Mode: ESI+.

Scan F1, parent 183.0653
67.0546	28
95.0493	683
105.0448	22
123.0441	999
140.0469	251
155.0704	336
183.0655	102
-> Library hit: Syringaldehyde; C9H10O4; [M+H]+; COc1cc(C=O)cc(OC)c1O. Observed at 2.4 min.
Peaks:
- 67.0546 C5H7+
- 95.0493 C6H7O+ (loss of C3H4O3)
- 123.0441 C7H7O2+ (loss of C2H4O2)
- 140.0469 C7H8O3+•
- 155.0704 C8H11O3+ (loss of CO)
- 183.0655 C9H11O4+ precursor

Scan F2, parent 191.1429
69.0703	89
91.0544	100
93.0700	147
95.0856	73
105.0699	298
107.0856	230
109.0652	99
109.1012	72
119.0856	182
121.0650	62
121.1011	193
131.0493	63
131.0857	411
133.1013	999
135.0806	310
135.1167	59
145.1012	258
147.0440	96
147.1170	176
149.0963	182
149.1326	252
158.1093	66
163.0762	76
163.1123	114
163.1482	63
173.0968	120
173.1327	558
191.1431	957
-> Composition C13H19O+; not identified further. Observed at 2.4 min.
Peaks:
- 69.0703 C5H9+
- 91.0544 C7H7+
- 93.0700 C7H9+ (loss of C6H10O)
- 95.0856 C7H11+ (loss of C6H8O)
- 105.0699 C8H9+ (loss of C5H10O)
- 107.0856 C8H11+ (loss of C5H8O)
- 109.0652 C7H9O+ (loss of C6H10)
- 109.1012 C8H13+ (loss of C5H6O)
- 119.0856 C9H11+ (loss of C4H8O)
- 121.0650 C8H9O+ (loss of C5H10)
- 121.1011 C9H13+ (loss of C4H6O)
- 131.0857 C10H11+ (loss of C3H8O)
- 133.1013 C10H13+ (loss of C3H6O)
- 135.0806 C9H11O+ (loss of C4H8)
- 135.1167 C10H15+ (loss of C3H4O)
- 145.1012 C11H13+ (loss of C2H6O)
- 147.1170 C11H15+ (loss of C2H4O)
- 149.0963 C10H13O+ (loss of C3H6)
- 149.1326 C11H17+ (loss of C2H2O)
- 163.1123 C11H15O+ (loss of C2H4)
- 163.1482 C12H19+ (loss of CO)
- 173.1327 C13H17+ (loss of H2O)
- 191.1431 C13H19O+ precursor

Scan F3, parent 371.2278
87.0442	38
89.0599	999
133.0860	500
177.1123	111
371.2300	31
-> Composition C16H35O9+; not identified further. Observed at 2.3 min.
Peaks:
- 89.0599 C4H9O2+
- 133.0860 C6H13O3+
- 177.1123 C8H17O4+
- 371.2300 C16H35O9+ precursor

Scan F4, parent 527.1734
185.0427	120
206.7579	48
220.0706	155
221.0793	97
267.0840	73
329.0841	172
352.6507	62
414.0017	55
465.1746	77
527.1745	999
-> Likely formula C22H32O13 ([M+Na]+, ion C22H32NaO13+). Observed at 2.3 min.
Chance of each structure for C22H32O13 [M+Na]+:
- COc1cc(CC(O)CO)ccc1OC1OC(COC(=O)CC(C)(O)CC(=O)O)C(O)C(O)C1O (in silico) (0.20)
- something else (0.80)
Peaks:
- 185.0427 C6H10NaO5+
- 220.0706 C10H13NaO4+•
- 221.0793 C10H14NaO4+
- 267.0840 C11H16NaO6+
- 329.0841 C12H18NaO9+
- 465.1746 C21H30NaO10+ (loss of CH2O3)
- 527.1745 C22H32NaO13+ precursor

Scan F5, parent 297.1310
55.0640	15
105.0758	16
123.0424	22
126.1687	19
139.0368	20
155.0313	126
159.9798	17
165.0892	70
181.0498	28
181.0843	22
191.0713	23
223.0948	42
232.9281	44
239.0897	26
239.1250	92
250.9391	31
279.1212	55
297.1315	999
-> Likely formula C13H22O6 ([M+Na]+, ion C13H22NaO6+). Observed at 2.1 min.
Peaks:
- 123.0424 C5H8NaO2+
- 139.0368 C5H8NaO3+
- 155.0313 C5H8NaO4+
- 165.0892 C8H14NaO2+
- 181.0843 C8H14NaO3+
- 191.0713 C11H11O3+
- 223.0948 C10H16NaO4+ (loss of C3H6O2)
- 239.0897 C10H16NaO5+ (loss of C3H6O)
- 239.1250 C11H20NaO4+ (loss of C2H2O2)
- 279.1212 C13H20NaO5+ (loss of H2O)
- 297.1315 C13H22NaO6+ precursor

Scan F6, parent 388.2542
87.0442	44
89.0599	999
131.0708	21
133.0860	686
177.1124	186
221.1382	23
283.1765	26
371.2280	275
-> Octaethylene glycol, OCCOCCOCCOCCOCCOCCOCCOCCO; C16H34O9, [M+NH4]+. No standard was run. Observed at 2.4 min.
Chance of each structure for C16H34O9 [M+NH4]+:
- Octaethylene glycol, OCCOCCOCCOCCOCCOCCOCCOCCO (0.91)
- something else (0.09)
Peaks:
- 87.0442 C4H7O2+
- 89.0599 C4H9O2+ (*CCOCCO)
- 133.0860 C6H13O3+ (*CCOCCOCCO)
- 177.1124 C8H17O4+ (*CCOCCOCCOCCO)
- 371.2280 C16H35O9+ (loss of NH3)

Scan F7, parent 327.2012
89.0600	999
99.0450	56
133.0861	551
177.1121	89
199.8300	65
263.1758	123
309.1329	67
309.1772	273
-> heptaethylene glycol, OCCOCCOCCOCCOCCOCCOCCO; C14H30O8, [M+H]+. No standard was run. Class: Organooxygen compounds. Observed at 2.3 min.
Chance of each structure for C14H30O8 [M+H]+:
- heptaethylene glycol, OCCOCCOCCOCCOCCOCCOCCO (0.95)
- something else (0.05)
Peaks:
- 89.0600 C4H9O2+ (*CCOCCO)
- 99.0450 C5H7O2+
- 133.0861 C6H13O3+ (*CCOCCOCCO)
- 177.1121 C8H17O4+ (*CCOCCOCCOCCO)

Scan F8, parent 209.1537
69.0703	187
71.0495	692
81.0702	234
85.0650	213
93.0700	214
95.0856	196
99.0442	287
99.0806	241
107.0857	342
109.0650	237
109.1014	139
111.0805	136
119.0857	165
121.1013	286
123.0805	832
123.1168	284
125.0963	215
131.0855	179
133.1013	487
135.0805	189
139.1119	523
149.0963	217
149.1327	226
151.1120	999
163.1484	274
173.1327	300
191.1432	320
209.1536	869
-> Likely formula C13H20O2 ([M+H]+, ion C13H21O2+). Observed at 2.5 min.
Chance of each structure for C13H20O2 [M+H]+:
- CC(=O)C=CC12OC1(C)CCCC2(C)C (0.08)
- 2,4,4-Trimethyl-3-(3-oxobutyl)cyclohex-2-enone, CC(=O)CCC1=C(C)C(=O)CCC1(C)C (0.04)
- something else (0.88)
Peaks:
- 69.0703 C5H9+
- 71.0495 C4H7O+
- 81.0702 C6H9+
- 85.0650 C5H9O+
- 93.0700 C7H9+
- 95.0856 C7H11+
- 99.0442 C5H7O2+
- 99.0806 C6H11O+
- 107.0857 C8H11+
- 109.0650 C7H9O+
- 109.1014 C8H13+
- 111.0805 C7H11O+ (loss of C6H10O)
- 119.0857 C9H11+ (loss of C4H10O2)
- 121.1013 C9H13+ (loss of C4H8O2)
- 123.0805 C8H11O+ (loss of C5H10O)
- 123.1168 C9H15+ (loss of C4H6O2)
- 125.0963 C8H13O+ (loss of C5H8O)
- 131.0855 C10H11+ (loss of C3H10O2)
- 133.1013 C10H13+ (loss of C3H8O2)
- 135.0805 C9H11O+ (loss of C4H10O)
- 139.1119 C9H15O+ (loss of C4H6O)
- 149.0963 C10H13O+ (loss of C3H8O)
- 149.1327 C11H17+ (loss of C2H4O2)
- 151.1120 C10H15O+ (loss of C3H6O)
- 163.1484 C12H19+ (loss of CH2O2)
- 173.1327 C13H17+ (loss of 2 H2O)
- 191.1432 C13H19O+ (loss of H2O)
- 209.1536 C13H21O2+ precursor

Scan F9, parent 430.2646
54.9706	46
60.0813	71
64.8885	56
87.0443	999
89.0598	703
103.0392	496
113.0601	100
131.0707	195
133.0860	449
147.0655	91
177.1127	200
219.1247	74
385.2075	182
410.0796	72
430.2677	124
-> Likely formula C18H36O10 ([M+NH4]+, ion C18H40NO10+). Observed at 2.3 min.
Chance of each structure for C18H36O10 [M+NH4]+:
- CC(=O)OCCOCCOCCOCCOCCOCCOCCOCCO (in silico) (0.19)
- OCCOCCOCCOC=COCCOCCOCCOCCOCCO (0.04)
- something else (0.77)
Peaks:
- 87.0443 C4H7O2+
- 89.0598 C4H9O2+
- 103.0392 C4H7O3+
- 113.0601 C6H9O2+
- 131.0707 C6H11O3+
- 133.0860 C6H13O3+
- 147.0655 C6H11O4+
- 177.1127 C8H17O4+
- 385.2075 C16H33O10+ (loss of C2H7N)
- 430.2677 C18H40NO10+ precursor

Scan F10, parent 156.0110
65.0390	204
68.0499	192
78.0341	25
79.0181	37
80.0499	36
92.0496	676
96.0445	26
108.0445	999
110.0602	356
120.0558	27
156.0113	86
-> Sulfanilic acid, Nc1ccc(S(=O)(=O)O)cc1; C6H7NO3S, [M+H-H2O]+. No standard was run. Observed at 2.3 min.
Chance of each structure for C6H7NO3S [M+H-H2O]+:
- Sulfanilic acid, Nc1ccc(S(=O)(=O)O)cc1 (0.99)
- something else (0.01)
Peaks:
- 65.0390 C5H5+ (loss of CHNO2S)
- 68.0499 C4H6N+ (loss of C2O2S)
- 92.0496 C6H6N+ (*c1ccc(N)cc1)
- 108.0445 C6H6NO+ (loss of OS)
- 156.0113 C6H6NO2S+ precursor

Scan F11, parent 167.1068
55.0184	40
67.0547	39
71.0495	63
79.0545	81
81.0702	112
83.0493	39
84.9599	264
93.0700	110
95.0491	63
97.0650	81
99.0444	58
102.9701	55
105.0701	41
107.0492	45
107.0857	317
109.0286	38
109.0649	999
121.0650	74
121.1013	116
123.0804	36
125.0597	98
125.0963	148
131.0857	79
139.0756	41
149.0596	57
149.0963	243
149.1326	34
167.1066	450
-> Composition C10H15O2+; not identified further. Observed at 2.1 min.
Peaks:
- 71.0495 C4H7O+ (loss of C6H8O)
- 79.0545 C6H7+ (loss of C4H8O2)
- 81.0702 C6H9+ (loss of C4H6O2)
- 93.0700 C7H9+ (loss of C3H6O2)
- 95.0491 C6H7O+ (loss of C4H8O)
- 97.0650 C6H9O+ (loss of C4H6O)
- 99.0444 C5H7O2+ (loss of C5H8)
- 105.0701 C8H9+ (loss of C2H6O2)
- 107.0492 C7H7O+ (loss of C3H8O)
- 107.0857 C8H11+ (loss of C2H4O2)
- 109.0649 C7H9O+ (loss of C3H6O)
- 121.0650 C8H9O+ (loss of C2H6O)
- 121.1013 C9H13+ (loss of CH2O2)
- 125.0597 C7H9O2+ (loss of C3H6)
- 125.0963 C8H13O+ (loss of C2H2O)
- 131.0857 C10H11+ (loss of 2 H2O)
- 139.0756 C8H11O2+ (loss of C2H4)
- 149.0963 C10H13O+ (loss of H2O)
- 167.1066 C10H15O2+ precursor

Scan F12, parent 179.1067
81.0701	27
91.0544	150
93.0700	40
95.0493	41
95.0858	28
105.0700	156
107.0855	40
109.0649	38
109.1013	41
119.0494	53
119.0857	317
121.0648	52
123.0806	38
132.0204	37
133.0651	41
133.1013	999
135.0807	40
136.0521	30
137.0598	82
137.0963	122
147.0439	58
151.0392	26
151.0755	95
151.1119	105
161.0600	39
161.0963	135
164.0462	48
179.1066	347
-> Composition C11H15O2+; not identified further. Observed at 2.2 min.
Peaks:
- 91.0544 C7H7+ (loss of C4H8O2)
- 93.0700 C7H9+ (loss of C4H6O2)
- 95.0493 C6H7O+ (loss of C5H8O)
- 105.0700 C8H9+ (loss of C3H6O2)
- 107.0855 C8H11+ (loss of C3H4O2)
- 109.1013 C8H13+ (loss of C3H2O2)
- 119.0494 C8H7O+ (loss of C3H8O)
- 119.0857 C9H11+ (loss of C2H4O2)
- 121.0648 C8H9O+ (loss of C3H6O)
- 133.0651 C9H9O+ (loss of C2H6O)
- 133.1013 C10H13+ (loss of CH2O2)
- 137.0598 C8H9O2+ (loss of C3H6)
- 137.0963 C9H13O+ (loss of C2H2O)
- 151.0755 C9H11O2+ (loss of C2H4)
- 151.1119 C10H15O+ (loss of CO)
- 161.0963 C11H13O+ (loss of H2O)
- 179.1066 C11H15O2+ precursor

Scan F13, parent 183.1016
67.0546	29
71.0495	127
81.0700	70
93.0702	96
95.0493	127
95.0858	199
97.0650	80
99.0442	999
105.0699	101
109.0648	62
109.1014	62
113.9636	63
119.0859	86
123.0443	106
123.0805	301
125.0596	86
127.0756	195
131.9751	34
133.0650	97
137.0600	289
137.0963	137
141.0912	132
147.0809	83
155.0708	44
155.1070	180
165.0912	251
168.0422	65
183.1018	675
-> Composition C10H15O3+; not identified further. Observed at 2.2 min.
Peaks:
- 71.0495 C4H7O+
- 81.0700 C6H9+
- 93.0702 C7H9+ (loss of C3H6O3)
- 95.0493 C6H7O+ (loss of C4H8O2)
- 95.0858 C7H11+ (loss of C3H4O3)
- 97.0650 C6H9O+ (loss of C4H6O2)
- 99.0442 C5H7O2+ (loss of C5H8O)
- 105.0699 C8H9+ (loss of C2H6O3)
- 109.0648 C7H9O+ (loss of C3H6O2)
- 109.1014 C8H13+ (loss of C2H2O3)
- 119.0859 C9H11+ (loss of CH2O2 + H2O)
- 123.0443 C7H7O2+ (loss of C3H8O)
- 123.0805 C8H11O+ (loss of C2H4O2)
- 125.0596 C7H9O2+ (loss of C3H6O)
- 127.0756 C7H11O2+ (loss of C3H4O)
- 133.0650 C9H9O+ (loss of CH6O2)
- 137.0600 C8H9O2+ (loss of C2H6O)
- 137.0963 C9H13O+ (loss of CH2O2)
- 141.0912 C8H13O2+ (loss of C2H2O)
- 147.0809 C10H11O+ (loss of 2 H2O)
- 155.0708 C8H11O3+ (loss of C2H4)
- 155.1070 C9H15O2+ (loss of CO)
- 165.0912 C10H13O2+ (loss of H2O)
- 183.1018 C10H15O3+ precursor

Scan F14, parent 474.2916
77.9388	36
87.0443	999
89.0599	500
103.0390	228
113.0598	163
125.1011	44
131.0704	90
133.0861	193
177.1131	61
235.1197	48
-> Likely formula C20H40O11 ([M+NH4]+, ion C20H44NO11+). Observed at 2.4 min.
Chance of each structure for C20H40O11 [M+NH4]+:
- CC(=O)OCCOCCOCCOCCOCCOCCOCCOCCOCCO (in silico) (0.23)
- something else (0.77)
Peaks:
- 87.0443 C4H7O2+
- 89.0599 C4H9O2+
- 103.0390 C4H7O3+
- 113.0598 C6H9O2+
- 131.0704 C6H11O3+
- 133.0861 C6H13O3+
- 177.1131 C8H17O4+

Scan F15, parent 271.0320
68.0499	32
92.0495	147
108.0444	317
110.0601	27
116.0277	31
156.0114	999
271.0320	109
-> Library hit: sulfamethizole; C9H10N4O2S2; [M+H]+; Cc1nnc(NS(=O)(=O)c2ccc(N)cc2)s1. Observed at 2.2 min.
Peaks:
- 92.0495 C6H6N+ (*c1ccc(N)cc1)
- 108.0444 C6H6NO+
- 110.0601 C6H8NO+
- 116.0277 C3H6N3S+
- 156.0114 C6H6NO2S+ (*S(=O)(=O)c1ccc(N)cc1)
- 271.0320 C9H11N4O2S2+ precursor

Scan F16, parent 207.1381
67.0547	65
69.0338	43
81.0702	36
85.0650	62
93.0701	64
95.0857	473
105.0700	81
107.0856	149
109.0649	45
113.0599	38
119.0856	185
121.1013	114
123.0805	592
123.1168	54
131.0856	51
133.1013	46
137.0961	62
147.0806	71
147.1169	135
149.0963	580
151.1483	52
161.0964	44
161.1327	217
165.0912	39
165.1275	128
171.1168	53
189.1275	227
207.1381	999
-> Composition C13H19O2+; not identified further. Observed at 2.2 min.
Peaks:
- 67.0547 C5H7+
- 69.0338 C4H5O+
- 81.0702 C6H9+
- 85.0650 C5H9O+
- 93.0701 C7H9+
- 95.0857 C7H11+
- 105.0700 C8H9+
- 107.0856 C8H11+
- 109.0649 C7H9O+ (loss of C6H10O)
- 113.0599 C6H9O2+ (loss of C7H10)
- 119.0856 C9H11+ (loss of C4H8O2)
- 121.1013 C9H13+ (loss of C4H6O2)
- 123.0805 C8H11O+ (loss of C5H8O)
- 123.1168 C9H15+ (loss of C4H4O2)
- 131.0856 C10H11+ (loss of C3H8O2)
- 133.1013 C10H13+ (loss of C3H6O2)
- 137.0961 C9H13O+ (loss of C4H6O)
- 147.0806 C10H11O+ (loss of C3H8O)
- 147.1169 C11H15+ (loss of C2H4O2)
- 149.0963 C10H13O+ (loss of C3H6O)
- 151.1483 C11H19+ (loss of C2O2)
- 161.0964 C11H13O+ (loss of C2H6O)
- 161.1327 C12H17+ (loss of CH2O2)
- 165.0912 C10H13O2+ (loss of C3H6)
- 165.1275 C11H17O+ (loss of C2H2O)
- 171.1168 C13H15+ (loss of 2 H2O)
- 189.1275 C13H17O+ (loss of H2O)
- 207.1381 C13H19O2+ precursor

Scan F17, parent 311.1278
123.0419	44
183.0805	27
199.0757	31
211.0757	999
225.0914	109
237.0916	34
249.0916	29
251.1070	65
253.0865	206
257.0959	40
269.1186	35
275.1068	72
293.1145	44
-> Composition C19H19O4+; not identified further. Observed at 2.3 min.
Peaks:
- 211.0757 C14H11O2+
- 225.0914 C15H13O2+ (loss of C4H6O2)
- 251.1070 C17H15O2+ (loss of C2H4O2)
- 253.0865 C16H13O3+ (loss of C3H6O)
- 257.0959 C19H13O+ (loss of 3 H2O)
- 275.1068 C19H15O2+ (loss of 2 H2O)

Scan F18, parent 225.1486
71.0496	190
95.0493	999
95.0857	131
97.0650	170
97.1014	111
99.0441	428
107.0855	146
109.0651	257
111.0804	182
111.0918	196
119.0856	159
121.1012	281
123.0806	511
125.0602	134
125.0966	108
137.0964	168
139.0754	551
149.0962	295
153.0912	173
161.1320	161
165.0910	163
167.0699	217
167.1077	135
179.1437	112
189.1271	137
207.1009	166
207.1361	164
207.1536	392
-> Composition C13H21O3+; not identified further. Observed at 2.3 min.
Peaks:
- 71.0496 C4H7O+
- 95.0493 C6H7O+
- 95.0857 C7H11+
- 97.0650 C6H9O+
- 97.1014 C7H13+
- 99.0441 C5H7O2+
- 107.0855 C8H11+
- 109.0651 C7H9O+
- 111.0804 C7H11O+
- 119.0856 C9H11+
- 121.1012 C9H13+
- 123.0806 C8H11O+
- 125.0602 C7H9O2+
- 125.0966 C8H13O+
- 137.0964 C9H13O+ (loss of C4H8O2)
- 139.0754 C8H11O2+ (loss of C5H10O)
- 149.0962 C10H13O+ (loss of C3H8O2)
- 153.0912 C9H13O2+ (loss of C4H8O)
- 161.1320 C12H17+ (loss of CH2O2 + H2O)
- 165.0910 C10H13O2+ (loss of C3H8O)
- 167.0699 C9H11O3+ (loss of C4H10)
- 167.1077 C10H15O2+ (loss of C3H6O)
- 179.1437 C12H19O+ (loss of CH2O2)
- 189.1271 C13H17O+ (loss of 2 H2O)

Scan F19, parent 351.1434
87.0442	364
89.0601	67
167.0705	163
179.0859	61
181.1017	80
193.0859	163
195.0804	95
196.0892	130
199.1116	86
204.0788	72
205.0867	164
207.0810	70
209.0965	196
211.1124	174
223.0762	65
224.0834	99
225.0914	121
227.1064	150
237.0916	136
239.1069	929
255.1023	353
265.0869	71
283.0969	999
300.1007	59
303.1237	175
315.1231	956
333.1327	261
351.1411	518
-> Tentative composition C18H23O7+. This ion alone may not settle the call. Observed at 2.4 min.
Peaks:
- 87.0442 C4H7O2+
- 89.0601 C4H9O2+
- 167.0705 C9H11O3+
- 179.0859 C14H11+
- 181.1017 C14H13+
- 193.0859 C11H13O3+
- 196.0892 C14H12O+•
- 199.1116 C14H15O+
- 205.0867 C12H13O3+
- 207.0810 C15H11O+
- 209.0965 C15H13O+
- 211.1124 C15H15O+
- 223.0762 C15H11O2+
- 225.0914 C15H13O2+
- 227.1064 C15H15O2+
- 237.0916 C16H13O2+
- 239.1069 C16H15O2+
- 255.1023 C16H15O3+ (loss of C2H8O4)
- 265.0869 C17H13O3+ (loss of CH10O4)
- 283.0969 C17H15O4+ (loss of CH8O3)
- 303.1237 C17H19O5+ (loss of CH4O2)
- 315.1231 C18H19O5+ (loss of 2 H2O)
- 333.1327 C18H21O6+ (loss of H2O)
- 351.1411 C18H23O7+ precursor

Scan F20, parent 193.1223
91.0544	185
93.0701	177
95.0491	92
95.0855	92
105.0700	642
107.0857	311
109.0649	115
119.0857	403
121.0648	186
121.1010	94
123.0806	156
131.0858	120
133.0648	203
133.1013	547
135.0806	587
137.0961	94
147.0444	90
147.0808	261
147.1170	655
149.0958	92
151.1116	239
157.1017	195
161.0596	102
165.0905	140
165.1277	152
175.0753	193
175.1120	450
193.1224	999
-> Composition C12H17O2+; not identified further. Observed at 2.4 min.
Peaks:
- 91.0544 C7H7+
- 93.0701 C7H9+
- 95.0491 C6H7O+ (loss of C6H10O)
- 95.0855 C7H11+ (loss of C5H6O2)
- 105.0700 C8H9+ (loss of C4H8O2)
- 107.0857 C8H11+ (loss of C4H6O2)
- 109.0649 C7H9O+ (loss of C5H8O)
- 119.0857 C9H11+ (loss of C3H6O2)
- 121.0648 C8H9O+ (loss of C4H8O)
- 121.1010 C9H13+ (loss of C3H4O2)
- 123.0806 C8H11O+ (loss of C4H6O)
- 131.0858 C10H11+ (loss of C2H6O2)
- 133.0648 C9H9O+ (loss of C3H8O)
- 133.1013 C10H13+ (loss of C2H4O2)
- 135.0806 C9H11O+ (loss of C3H6O)
- 137.0961 C9H13O+ (loss of C3H4O)
- 147.0808 C10H11O+ (loss of C2H6O)
- 147.1170 C11H15+ (loss of CH2O2)
- 149.0958 C10H13O+ (loss of C2H4O)
- 151.1116 C10H15O+ (loss of C2H2O)
- 157.1017 C12H13+ (loss of 2 H2O)
- 165.0905 C10H13O2+ (loss of C2H4)
- 165.1277 C11H17O+ (loss of CO)
- 175.1120 C12H15O+ (loss of H2O)
- 193.1224 C12H17O2+ precursor

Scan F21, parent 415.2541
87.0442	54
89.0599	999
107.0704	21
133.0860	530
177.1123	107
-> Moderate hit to Nonaethylene glycol, C(COCCOCCOCCO)OCCOCCOCCOCCOCCO; C18H38O10 as [M+H]+. The formula is firmer than the structure. Observed at 2.5 min.
Peaks:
- 87.0442 C4H7O2+
- 89.0599 C4H9O2+
- 107.0704 C4H11O3+
- 133.0860 C6H13O3+
- 177.1123 C8H17O4+

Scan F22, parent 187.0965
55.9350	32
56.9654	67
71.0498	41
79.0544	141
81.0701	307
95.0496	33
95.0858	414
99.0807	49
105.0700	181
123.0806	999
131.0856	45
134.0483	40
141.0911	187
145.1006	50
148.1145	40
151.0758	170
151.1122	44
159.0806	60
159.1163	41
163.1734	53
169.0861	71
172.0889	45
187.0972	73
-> Likely formula C9H14O4 ([M+H]+, ion C9H15O4+). Observed at 2.2 min.
Peaks:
- 71.0498 C4H7O+
- 79.0544 C6H7+
- 81.0701 C6H9+
- 95.0858 C7H11+ (loss of C2H4O4)
- 99.0807 C6H11O+ (loss of C3H4O3)
- 105.0700 C8H9+ (loss of CH6O4)
- 123.0806 C8H11O+ (loss of CH2O2 + H2O)
- 141.0911 C8H13O2+ (loss of CH2O2)
- 151.0758 C9H11O2+ (loss of 2 H2O)
- 169.0861 C9H13O3+ (loss of H2O)
- 187.0972 C9H15O4+ precursor

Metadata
Organism or sample type: Homo sapiens
Acquired on: Q Exactive
Preparation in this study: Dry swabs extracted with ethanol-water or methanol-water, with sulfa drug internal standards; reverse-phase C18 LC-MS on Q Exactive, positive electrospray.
Time: day 35
Treatment: bacteriophage therapy with antibiotics
Method: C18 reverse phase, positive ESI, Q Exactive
Material: feces swab
Clinical group: Staphylococcus aureus device infection
Extract: ethanol-water (9:1)
Title: Bacteriophage
Tags: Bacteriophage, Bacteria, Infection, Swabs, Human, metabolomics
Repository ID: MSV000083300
